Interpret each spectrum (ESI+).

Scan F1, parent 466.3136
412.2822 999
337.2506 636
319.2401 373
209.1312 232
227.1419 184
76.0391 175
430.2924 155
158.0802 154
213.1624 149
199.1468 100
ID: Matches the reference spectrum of glycocholic acid. Formula C26H43NO6, ion [M+H]+, structure OC1CC2CC(O)CCC2(C)C2CC(O)C3(C)C(C(C)CCC(=O)NCC(=O)O)CCC3C12. Compound class: Steroids and steroid derivatives. Retention 7.6 min.
Assigned peaks: m/z 430.2924 C26H40NO4+ (loss of 2 H2O); m/z 412.2822 C26H38NO3+ (loss of 3 H2O); m/z 337.2506 C24H33O+; m/z 319.2401 C24H31+; m/z 227.1419 C16H19O+; m/z 213.1624 C16H21+; m/z 209.1312 C16H17+; m/z 199.1468 C15H19+; m/z 158.0802 C7H12NO3+ (piece *C(C)CCC(=O)NCC(=O)O); m/z 76.0391 C2H6NO2+

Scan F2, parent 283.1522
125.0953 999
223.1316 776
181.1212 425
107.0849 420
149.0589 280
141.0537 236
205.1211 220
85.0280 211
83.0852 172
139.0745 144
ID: Composition C15H23O5+; not identified further. Retention 7.7 min.
Assigned peaks: m/z 223.1316 C13H19O3+ (loss of C2H4O2); m/z 205.1211 C13H17O2+ (loss of C2H6O3); m/z 181.1212 C11H17O2+; m/z 149.0589 C9H9O2+; m/z 141.0537 C7H9O3+; m/z 139.0745 C8H11O2+; m/z 125.0953 C8H13O+; m/z 107.0849 C8H11+; m/z 85.0280 C4H5O2+; m/z 83.0852 C6H11+

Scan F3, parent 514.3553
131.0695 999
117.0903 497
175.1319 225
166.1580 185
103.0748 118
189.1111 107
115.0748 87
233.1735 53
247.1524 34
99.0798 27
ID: Ion C24H52NO10+, likely [M+NH4]+ of C24H48O10; structure open. Likely class: Organooxygen compounds. Retention 7.4 min.
Assigned peaks: m/z 233.1735 C12H25O4+; m/z 189.1111 C9H17O4+; m/z 175.1319 C9H19O3+; m/z 166.1580 C11H20N+; m/z 131.0695 C6H11O3+; m/z 117.0903 C6H13O2+; m/z 115.0748 C6H11O2+; m/z 103.0748 C5H11O2+
Ranked candidates for C24H48O10 [M+NH4]+: CC(O)COC(C)COC(C)COC(C)COC(C)COC(C)COC(C)COC(C)C(=O)O (in silico) (13%); CC(O)COC(C)COC(C)COC(C)COC(C)COC(C)COC(C)COCCC(=O)O (10%); CC(O)COC(C)COC(C)COC(C)C(=O)OC(C)COC(C)COC(C)COC(C)CO (4%); something else (73%)

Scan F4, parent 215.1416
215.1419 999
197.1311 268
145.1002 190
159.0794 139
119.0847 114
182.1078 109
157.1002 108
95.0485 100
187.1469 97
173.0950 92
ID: Composition C15H19O+; not identified further. Likely class: Prenol lipids. Possibly formed in the source. Retention 8.0 min.
Assigned peaks: m/z 215.1419 precursor; m/z 197.1311 C15H17+ (loss of H2O); m/z 187.1469 C14H19+ (loss of CO); m/z 182.1078 C14H14+•; m/z 173.0950 C12H13O+ (loss of C3H6); m/z 159.0794 C11H11O+ (loss of C4H8); m/z 157.1002 C12H13+ (loss of C3H6O); m/z 145.1002 C11H13+ (loss of C4H6O); m/z 119.0847 C9H11+ (loss of C6H8O); m/z 95.0485 C6H7O+

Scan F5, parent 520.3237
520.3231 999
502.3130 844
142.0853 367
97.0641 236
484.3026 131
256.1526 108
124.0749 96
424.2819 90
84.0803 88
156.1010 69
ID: Composition C29H46NO7+; not identified further. Retention 8.0 min.
Assigned peaks: m/z 520.3231 precursor; m/z 502.3130 C29H44NO6+ (loss of H2O); m/z 484.3026 C29H42NO5+ (loss of 2 H2O); m/z 424.2819 C27H38NO3+ (loss of C2H8O4); m/z 256.1526 C13H22NO4+; m/z 156.1010 C8H14NO2+; m/z 142.0853 C7H12NO2+; m/z 124.0749 C7H10NO+; m/z 97.0641 C6H9O+; m/z 84.0803 C5H10N+

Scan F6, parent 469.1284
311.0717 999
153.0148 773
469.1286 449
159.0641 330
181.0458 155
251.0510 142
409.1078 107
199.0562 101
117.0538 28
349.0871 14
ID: Ion C19H26NaO12+, likely [M+Na]+ of C19H26O12; structure open. Likely class: Carboxylic acids and derivatives. Retention 8.0 min.
Assigned peaks: m/z 469.1286 precursor; m/z 409.1078 C17H22NaO10+ (loss of C2H4O2); m/z 311.0717 C12H16NaO8+; m/z 251.0510 C10H12NaO6+; m/z 199.0562 C7H12NaO5+; m/z 181.0458 C7H10NaO4+; m/z 159.0641 C7H11O4+; m/z 153.0148 C5H6NaO4+

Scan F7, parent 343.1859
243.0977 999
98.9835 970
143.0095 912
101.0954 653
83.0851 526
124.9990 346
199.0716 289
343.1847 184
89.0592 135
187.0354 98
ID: Ion C14H32O7P+, likely [M+H]+ of C14H31O7P; structure open. Likely class: Organic phosphoric acids and derivatives. Retention 7.9 min.
Assigned peaks: m/z 343.1847 precursor; m/z 243.0977 C8H20O6P+; m/z 199.0716 C6H16O5P+; m/z 187.0354 C4H12O6P+; m/z 143.0095 C2H8O5P+; m/z 124.9990 C2H6O4P+; m/z 101.0954 C6H13O+; m/z 98.9835 H4O4P+; m/z 89.0592 C4H9O2+; m/z 83.0851 C6H11+
Ranked candidates for C14H31O7P [M+H]+: bis(2-butoxyethyl) 2-hydroxyethyl phosphate, CCCCOCCOP(=O)(OCCO)OCCOCCCC (51%); CCCCOCCOCCOP(=O)(O)OCCOCCCC (in silico) (5%); something else (44%)

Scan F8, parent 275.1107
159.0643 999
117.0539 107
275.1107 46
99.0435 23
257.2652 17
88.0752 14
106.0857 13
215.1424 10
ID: Ion formula probably C12H19O7+. Retention 7.3 min.
Assigned peaks: m/z 275.1107 precursor; m/z 159.0643 C7H11O4+; m/z 117.0539 C5H9O3+

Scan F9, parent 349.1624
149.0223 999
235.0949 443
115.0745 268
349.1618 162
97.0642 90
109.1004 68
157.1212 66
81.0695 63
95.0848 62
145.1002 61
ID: Composition C19H25O6+; not identified further. Retention 8.0 min.
Assigned peaks: m/z 349.1618 precursor; m/z 235.0949 C13H15O4+; m/z 157.1212 C9H17O2+; m/z 149.0223 C8H5O3+; m/z 145.1002 C11H13+; m/z 115.0745 C6H11O2+; m/z 109.1004 C8H13+; m/z 97.0642 C6H9O+; m/z 95.0848 C7H11+; m/z 81.0695 C6H9+

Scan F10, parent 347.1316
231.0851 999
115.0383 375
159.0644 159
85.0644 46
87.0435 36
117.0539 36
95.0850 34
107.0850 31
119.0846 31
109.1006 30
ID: Ion formula probably C15H23O9+. Retention 7.3 min.
Assigned peaks: m/z 231.0851 C10H15O6+; m/z 159.0644 C7H11O4+; m/z 115.0383 C5H7O3+; m/z 85.0644 C5H9O+

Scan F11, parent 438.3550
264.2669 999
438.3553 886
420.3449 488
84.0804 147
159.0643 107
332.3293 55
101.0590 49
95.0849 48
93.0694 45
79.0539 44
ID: Composition C26H48NO4+; not identified further. Retention 8.0 min.
Assigned peaks: m/z 438.3553 precursor; m/z 420.3449 C26H46NO3+ (loss of H2O); m/z 332.3293 C23H42N+; m/z 264.2669 C18H34N+; m/z 159.0643 C7H11O4+; m/z 101.0590 C5H9O2+; m/z 95.0849 C7H11+; m/z 93.0694 C7H9+; m/z 84.0804 C5H10N+; m/z 79.0539 C6H7+

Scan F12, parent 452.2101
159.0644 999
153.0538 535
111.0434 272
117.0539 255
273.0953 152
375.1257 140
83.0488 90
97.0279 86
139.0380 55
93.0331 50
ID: Ion C19H34NO11+, likely [M+NH4]+ of C19H30O11; structure open. Likely class: Carboxylic acids and derivatives. Retention 7.4 min.
Assigned peaks: m/z 375.1257 C16H23O10+ (loss of C3H11NO); m/z 273.0953 C12H17O7+; m/z 159.0644 C7H11O4+; m/z 153.0538 C8H9O3+; m/z 139.0380 C7H7O3+; m/z 117.0539 C5H9O3+; m/z 111.0434 C6H7O2+; m/z 97.0279 C5H5O2+; m/z 93.0331 C6H5O+; m/z 83.0488 C5H7O+
Ranked candidates for C19H30O11 [M+NH4]+: (2,3,4,5-tetraacetyloxy-6-propan-2-yloxyhexyl) acetate, CC(=O)OCC(OC(C)=O)C(OC(C)=O)C(OC(C)=O)C(COC(C)C)OC(C)=O (10%); something else (90%)

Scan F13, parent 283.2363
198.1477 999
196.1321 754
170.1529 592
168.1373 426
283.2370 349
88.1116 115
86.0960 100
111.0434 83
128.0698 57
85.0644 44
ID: Composition C16H31N2O2+; not identified further. Retention 7.3 min.
Assigned peaks: m/z 283.2370 precursor; m/z 198.1477 C11H20NO2+ (loss of C5H11N); m/z 196.1321 C11H18NO2+ (loss of C5H13N); m/z 170.1529 C10H20NO+; m/z 168.1373 C10H18NO+; m/z 128.0698 C6H10NO2+; m/z 111.0434 C6H7O2+; m/z 88.1116 C5H14N+; m/z 86.0960 C5H12N+; m/z 85.0644 C5H9O+

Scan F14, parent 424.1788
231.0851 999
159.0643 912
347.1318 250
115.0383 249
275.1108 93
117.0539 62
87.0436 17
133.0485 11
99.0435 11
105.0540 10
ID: Ion C17H30NO11+, likely [M+NH4]+ of C17H26O11; structure open. Likely class: Carboxylic acids and derivatives. Retention 7.3 min.
Assigned peaks: m/z 347.1318 C15H23O9+ (loss of C2H7NO2); m/z 275.1108 C12H19O7+; m/z 231.0851 C10H15O6+; m/z 159.0643 C7H11O4+; m/z 117.0539 C5H9O3+; m/z 115.0383 C5H7O3+

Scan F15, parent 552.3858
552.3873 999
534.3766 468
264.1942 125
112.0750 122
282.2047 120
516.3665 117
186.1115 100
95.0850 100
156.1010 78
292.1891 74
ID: Composition C31H54NO7+; not identified further. Retention 7.7 min.
Assigned peaks: m/z 552.3873 precursor; m/z 534.3766 C31H52NO6+ (loss of H2O); m/z 516.3665 C31H50NO5+ (loss of 2 H2O); m/z 292.1891 C17H26NO3+; m/z 282.2047 C16H28NO3+; m/z 264.1942 C16H26NO2+; m/z 186.1115 C9H16NO3+; m/z 156.1010 C8H14NO2+; m/z 112.0750 C6H10NO+; m/z 95.0850 C7H11+

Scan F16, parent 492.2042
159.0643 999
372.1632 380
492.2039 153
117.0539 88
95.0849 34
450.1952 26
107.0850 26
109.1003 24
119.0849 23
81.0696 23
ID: Ion formula probably C21H34NO12+. Retention 7.8 min.
Assigned peaks: m/z 492.2039 precursor; m/z 372.1632 C17H26NO8+; m/z 159.0643 C7H11O4+; m/z 117.0539 C5H9O3+

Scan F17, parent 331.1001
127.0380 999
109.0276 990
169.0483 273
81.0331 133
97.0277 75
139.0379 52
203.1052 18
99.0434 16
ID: Composition C14H19O9+; not identified further. Likely class: Carboxylic acids and derivatives. Retention 7.8 min.
Assigned peaks: m/z 169.0483 C8H9O4+; m/z 139.0379 C7H7O3+; m/z 127.0380 C6H7O3+; m/z 109.0276 C6H5O2+; m/z 97.0277 C5H5O2+; m/z 81.0331 C5H5O+
Ranked candidates for C14H20O10 [M+H-H2O]+: CC(=O)OCC1OC(O)C(OC(C)=O)C(OC(C)=O)C1OC(C)=O (18%); something else (82%)

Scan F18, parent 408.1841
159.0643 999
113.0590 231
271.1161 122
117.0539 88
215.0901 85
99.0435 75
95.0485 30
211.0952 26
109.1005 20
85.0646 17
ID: Ion C17H30NO10+, likely [M+NH4]+ of C17H26O10; structure open. Retention 7.5 min.
Assigned peaks: m/z 271.1161 C13H19O6+; m/z 215.0901 C10H15O5+; m/z 159.0643 C7H11O4+; m/z 117.0539 C5H9O3+; m/z 113.0590 C6H9O2+; m/z 99.0435 C5H7O2+

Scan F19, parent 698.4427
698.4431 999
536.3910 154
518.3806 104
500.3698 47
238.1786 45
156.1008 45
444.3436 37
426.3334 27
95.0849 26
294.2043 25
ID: Formula only (level 4): ion C37H64NO11+; adduct uncertain. Retention 8.0 min.
Assigned peaks: m/z 698.4431 precursor; m/z 536.3910 C31H54NO6+; m/z 518.3806 C31H52NO5+; m/z 500.3698 C31H50NO4+; m/z 444.3436 C28H46NO3+; m/z 426.3334 C28H44NO2+; m/z 294.2043 C17H28NO3+; m/z 238.1786 C14H24NO2+; m/z 156.1008 C8H14NO2+; m/z 95.0849 C7H11+

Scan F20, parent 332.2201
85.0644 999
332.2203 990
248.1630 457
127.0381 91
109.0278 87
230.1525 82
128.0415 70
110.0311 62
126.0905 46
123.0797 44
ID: Composition C20H30NO3+; not identified further. Retention 7.6 min.
Assigned peaks: m/z 332.2203 precursor; m/z 248.1630 C15H22NO2+ (loss of C5H8O); m/z 230.1525 C15H20NO+; m/z 127.0381 C6H7O3+; m/z 126.0905 C7H12NO+; m/z 123.0797 C8H11O+; m/z 109.0278 C6H5O2+; m/z 85.0644 C5H9O+

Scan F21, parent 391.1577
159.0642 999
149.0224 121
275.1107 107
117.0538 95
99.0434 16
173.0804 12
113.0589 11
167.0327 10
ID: Ion formula probably C17H27O10+. Another ion of the same compound would help confirm this. Retention 7.3 min.
Assigned peaks: m/z 275.1107 C12H19O7+; m/z 159.0642 C7H11O4+; m/z 149.0224 C8H5O3+; m/z 117.0538 C5H9O3+

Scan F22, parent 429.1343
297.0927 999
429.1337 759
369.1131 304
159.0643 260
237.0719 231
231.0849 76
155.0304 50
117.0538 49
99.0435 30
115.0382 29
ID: Ion C17H26NaO11+, likely [M+Na]+ of C17H26O11; structure open. Retention 7.4 min.
Assigned peaks: m/z 429.1337 precursor; m/z 369.1131 C15H22NaO9+ (loss of C2H4O2); m/z 297.0927 C12H18NaO7+; m/z 237.0719 C10H14NaO5+; m/z 231.0849 C10H15O6+; m/z 159.0643 C7H11O4+; m/z 155.0304 C5H8NaO4+; m/z 117.0538 C5H9O3+

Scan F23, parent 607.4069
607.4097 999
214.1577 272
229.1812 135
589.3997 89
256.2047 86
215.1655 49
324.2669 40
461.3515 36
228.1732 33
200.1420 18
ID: No confident match or formula. Retention 7.3 min.

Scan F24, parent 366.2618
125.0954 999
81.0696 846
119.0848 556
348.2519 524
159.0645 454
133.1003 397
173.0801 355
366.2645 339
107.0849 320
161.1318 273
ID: Ion C21H36NO4+, likely [M+H]+ of C21H35NO4; structure open. Retention 7.5 min.
Assigned peaks: m/z 366.2645 precursor; m/z 348.2519 C21H34NO3+ (loss of H2O); m/z 173.0801 C8H13O4+; m/z 161.1318 C12H17+; m/z 159.0645 C7H11O4+; m/z 133.1003 C10H13+; m/z 125.0954 C8H13O+; m/z 119.0848 C9H11+; m/z 107.0849 C8H11+; m/z 81.0696 C6H9+

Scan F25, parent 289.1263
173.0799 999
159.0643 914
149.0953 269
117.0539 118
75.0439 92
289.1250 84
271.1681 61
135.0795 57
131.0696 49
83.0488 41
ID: Composition C13H21O7+; not identified further. Retention 7.3 min.
Assigned peaks: m/z 289.1250 precursor; m/z 173.0799 C8H13O4+; m/z 159.0643 C7H11O4+; m/z 149.0953 C10H13O+; m/z 135.0795 C9H11O+; m/z 131.0696 C6H11O3+; m/z 117.0539 C5H9O3+; m/z 83.0488 C5H7O+; m/z 75.0439 C3H7O2+

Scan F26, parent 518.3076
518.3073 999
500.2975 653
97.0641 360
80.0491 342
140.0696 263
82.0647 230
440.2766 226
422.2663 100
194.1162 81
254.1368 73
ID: Composition C29H44NO7+; not identified further. Retention 7.9 min.
Assigned peaks: m/z 518.3073 precursor; m/z 500.2975 C29H42NO6+ (loss of H2O); m/z 440.2766 C27H38NO4+ (loss of C2H6O3); m/z 422.2663 C27H36NO3+ (loss of C2H8O4); m/z 254.1368 C13H20NO4+; m/z 194.1162 C11H16NO2+; m/z 140.0696 C7H10NO2+; m/z 97.0641 C6H9O+; m/z 82.0647 C5H8N+; m/z 80.0491 C5H6N+

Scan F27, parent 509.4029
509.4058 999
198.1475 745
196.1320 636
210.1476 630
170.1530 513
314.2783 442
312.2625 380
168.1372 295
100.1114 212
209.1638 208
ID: Level 4: C28H52N4O4 | [M+H]+. Retention 7.4 min.
Assigned peaks: m/z 509.4058 precursor; m/z 314.2783 C17H36N3O2+; m/z 312.2625 C17H34N3O2+; m/z 210.1476 C12H20NO2+; m/z 209.1638 C12H21N2O+; m/z 198.1475 C11H20NO2+; m/z 196.1320 C11H18NO2+; m/z 170.1530 C10H20NO+; m/z 168.1372 C10H18NO+; m/z 100.1114 C6H14N+

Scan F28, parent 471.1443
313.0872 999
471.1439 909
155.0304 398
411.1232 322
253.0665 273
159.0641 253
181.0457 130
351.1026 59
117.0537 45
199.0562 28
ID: Ion C19H28NaO12+, likely [M+Na]+ of C19H28O12; structure open. Likely class: Carboxylic acids and derivatives. Retention 7.9 min.
Assigned peaks: m/z 471.1439 precursor; m/z 411.1232 C17H24NaO10+ (loss of C2H4O2); m/z 351.1026 C15H20NaO8+; m/z 313.0872 C12H18NaO8+; m/z 253.0665 C10H14NaO6+; m/z 181.0457 C7H10NaO4+; m/z 159.0641 C7H11O4+; m/z 155.0304 C5H8NaO4+; m/z 117.0537 C5H9O3+

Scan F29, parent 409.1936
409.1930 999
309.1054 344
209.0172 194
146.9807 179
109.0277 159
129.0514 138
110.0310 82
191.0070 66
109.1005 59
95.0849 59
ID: Ion C16H35NaO8P+, likely [M+Na]+ of C16H35O8P; structure open. Likely class: Organic phosphoric acids and derivatives. Retention 8.0 min.
Assigned peaks: m/z 409.1930 precursor; m/z 309.1054 C10H23NaO7P+; m/z 209.0172 C4H11NaO6P+; m/z 191.0070 C4H9NaO5P+; m/z 146.9807 C2H5NaO4P+; m/z 129.0514 C4H10NaO3+; m/z 109.1005 C8H13+; m/z 109.0277 C6H5O2+; m/z 95.0849 C7H11+
Ranked candidates for C16H35O8P [M+Na]+: CCCCOCCOP(=O)(OCCOCCO)OCCOCCCC (in silico) (18%); something else (82%)

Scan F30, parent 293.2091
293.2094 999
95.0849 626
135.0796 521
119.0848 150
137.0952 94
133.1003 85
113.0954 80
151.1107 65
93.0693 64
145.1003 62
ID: Composition C18H29O3+; not identified further. Retention 7.7 min.
Assigned peaks: m/z 293.2094 precursor; m/z 151.1107 C10H15O+; m/z 145.1003 C11H13+; m/z 137.0952 C9H13O+; m/z 135.0796 C9H11O+; m/z 133.1003 C10H13+; m/z 119.0848 C9H11+; m/z 113.0954 C7H13O+; m/z 95.0849 C7H11+; m/z 93.0693 C7H9+

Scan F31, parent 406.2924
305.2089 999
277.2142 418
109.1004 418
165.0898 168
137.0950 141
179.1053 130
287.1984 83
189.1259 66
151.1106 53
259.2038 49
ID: Composition C24H40NO4+; not identified further. Retention 7.9 min.
Assigned peaks: m/z 305.2089 C19H29O3+; m/z 287.1984 C19H27O2+; m/z 277.2142 C18H29O2+; m/z 259.2038 C18H27O+; m/z 189.1259 C13H17O+; m/z 179.1053 C11H15O2+; m/z 165.0898 C10H13O2+; m/z 151.1106 C10H15O+; m/z 137.0950 C9H13O+; m/z 109.1004 C8H13+

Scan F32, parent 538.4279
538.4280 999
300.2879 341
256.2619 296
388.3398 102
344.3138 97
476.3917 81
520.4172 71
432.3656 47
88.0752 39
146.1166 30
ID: Ion formula probably C28H60NO8+. Retention 7.6 min.
Assigned peaks: m/z 538.4280 precursor; m/z 520.4172 C28H58NO7+ (loss of H2O); m/z 476.3917 C26H54NO6+ (loss of C2H6O2); m/z 432.3656 C24H50NO5+; m/z 388.3398 C22H46NO4+; m/z 344.3138 C20H42NO3+; m/z 300.2879 C18H38NO2+; m/z 256.2619 C16H34NO+; m/z 146.1166 C7H16NO2+; m/z 88.0752 C4H10NO+
Ranked candidates for C28H59NO8 [M+H]+: CCCCCCCCCCCCN(CCOCCOCCOCCO)CCOCCOCCOCCO (20%); CCCCCCCCCCCCN(CCOCCO)CCOCCOCCOCCOCCOCCO (in silico) (6%); something else (74%)

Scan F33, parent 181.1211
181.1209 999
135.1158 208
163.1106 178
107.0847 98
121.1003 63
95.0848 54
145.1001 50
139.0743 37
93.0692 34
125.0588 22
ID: [M+H]+ of Dihydroactinidiolide (C11H16O2); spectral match. CC1(C)CCCC2(C)OC(=O)C=C12. (Organoheterocyclic compounds > Benzofurans). Retention 7.6 min.
Assigned peaks: m/z 181.1209 precursor; m/z 163.1106 C11H15O+ (loss of H2O); m/z 145.1001 C11H13+ (loss of 2 H2O); m/z 139.0743 C8H11O2+ (loss of C3H6); m/z 135.1158 C10H15+ (loss of CH2O2); m/z 125.0588 C7H9O2+ (loss of C4H8); m/z 121.1003 C9H13+ (loss of C2H4O2); m/z 107.0847 C8H11+ (loss of C3H6O2); m/z 95.0848 C7H11+ (loss of C4H6O2); m/z 93.0692 C7H9+ (loss of C4H8O2)

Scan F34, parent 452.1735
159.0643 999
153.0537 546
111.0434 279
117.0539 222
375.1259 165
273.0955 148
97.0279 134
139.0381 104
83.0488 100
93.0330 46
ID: Ion C18H30NO12+, likely [M+NH4]+ of C18H26O12; structure open. Retention 7.4 min.
Assigned peaks: m/z 375.1259 C16H23O10+ (loss of C2H7NO2); m/z 273.0955 C12H17O7+; m/z 159.0643 C7H11O4+; m/z 153.0537 C8H9O3+; m/z 139.0381 C7H7O3+; m/z 117.0539 C5H9O3+; m/z 111.0434 C6H7O2+; m/z 97.0279 C5H5O2+; m/z 93.0330 C6H5O+; m/z 83.0488 C5H7O+
Ranked candidates for C18H26O12 [M+NH4]+: [(2S,3R,4R,5R)-2,3,4,5,6-pentaacetyloxyhexyl] acetate, CC(=O)OCC(OC(C)=O)C(OC(C)=O)C(OC(C)=O)C(COC(C)=O)OC(C)=O (28%); [2,3,4-triacetyloxy-2,3-bis(acetyloxymethyl)butyl] acetate, CC(=O)OCC(COC(C)=O)(OC(C)=O)C(COC(C)=O)(COC(C)=O)OC(C)=O (7%); something else (65%)

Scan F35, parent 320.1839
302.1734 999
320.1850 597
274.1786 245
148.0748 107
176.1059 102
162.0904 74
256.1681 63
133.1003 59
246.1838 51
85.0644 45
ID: Composition C18H26NO4+; not identified further. Retention 7.6 min.
Assigned peaks: m/z 320.1850 precursor; m/z 302.1734 C18H24NO3+ (loss of H2O); m/z 274.1786 C17H24NO2+ (loss of CH2O2); m/z 256.1681 C17H22NO+ (loss of CH2O2 + H2O); m/z 246.1838 C16H24NO+ (loss of C2H2O3); m/z 176.1059 C11H14NO+; m/z 162.0904 C10H12NO+; m/z 148.0748 C9H10NO+; m/z 133.1003 C10H13+; m/z 85.0644 C5H9O+

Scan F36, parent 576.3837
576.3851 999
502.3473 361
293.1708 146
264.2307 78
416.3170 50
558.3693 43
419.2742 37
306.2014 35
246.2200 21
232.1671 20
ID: Ion C31H55NNaO7+, likely [M+Na]+ of C31H55NO7; structure open. Retention 7.3 min.
Assigned peaks: m/z 576.3851 precursor; m/z 502.3473 C28H49NNaO5+ (loss of C3H6O2); m/z 419.2742 C23H40NaO5+; m/z 306.2014 C16H29NNaO3+; m/z 293.1708 C15H26NaO4+; m/z 264.2307 C17H30NO+; m/z 246.2200 C17H28N+; m/z 232.1671 C15H22NO+

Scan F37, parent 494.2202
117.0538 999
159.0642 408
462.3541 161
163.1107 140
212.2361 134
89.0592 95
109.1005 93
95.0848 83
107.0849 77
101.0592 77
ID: Ion formula probably C21H36NO12+. Retention 7.9 min.
Assigned peaks: m/z 212.2361 C14H30N+; m/z 163.1107 C11H15O+; m/z 159.0642 C7H11O4+; m/z 117.0538 C5H9O3+; m/z 109.1005 C8H13+; m/z 107.0849 C8H11+; m/z 101.0592 C5H9O2+; m/z 95.0848 C7H11+; m/z 89.0592 C4H9O2+

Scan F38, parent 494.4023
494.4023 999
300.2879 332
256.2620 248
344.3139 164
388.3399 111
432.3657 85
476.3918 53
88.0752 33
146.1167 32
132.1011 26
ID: Ion C26H56NO7+, likely [M+H]+ of C26H55NO7; structure open. Retention 7.6 min.
Assigned peaks: m/z 494.4023 precursor; m/z 476.3918 C26H54NO6+ (loss of H2O); m/z 432.3657 C24H50NO5+ (loss of C2H6O2); m/z 388.3399 C22H46NO4+; m/z 344.3139 C20H42NO3+; m/z 300.2879 C18H38NO2+; m/z 256.2620 C16H34NO+; m/z 146.1167 C7H16NO2+; m/z 132.1011 C6H14NO2+; m/z 88.0752 C4H10NO+
Ranked candidates for C26H55NO7 [M+H]+: CCCCCCCCCCCCN(CCOCCOCCO)CCOCCOCCOCCO (in silico) (22%); something else (78%)

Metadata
Source given for the study: environmental samples
Instrument: Q Exactive
Preparation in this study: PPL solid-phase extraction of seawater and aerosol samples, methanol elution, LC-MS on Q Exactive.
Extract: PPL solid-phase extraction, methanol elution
Time: bloom 2A
Dataset: IIN - MART2018 Sea Spray Aerosol
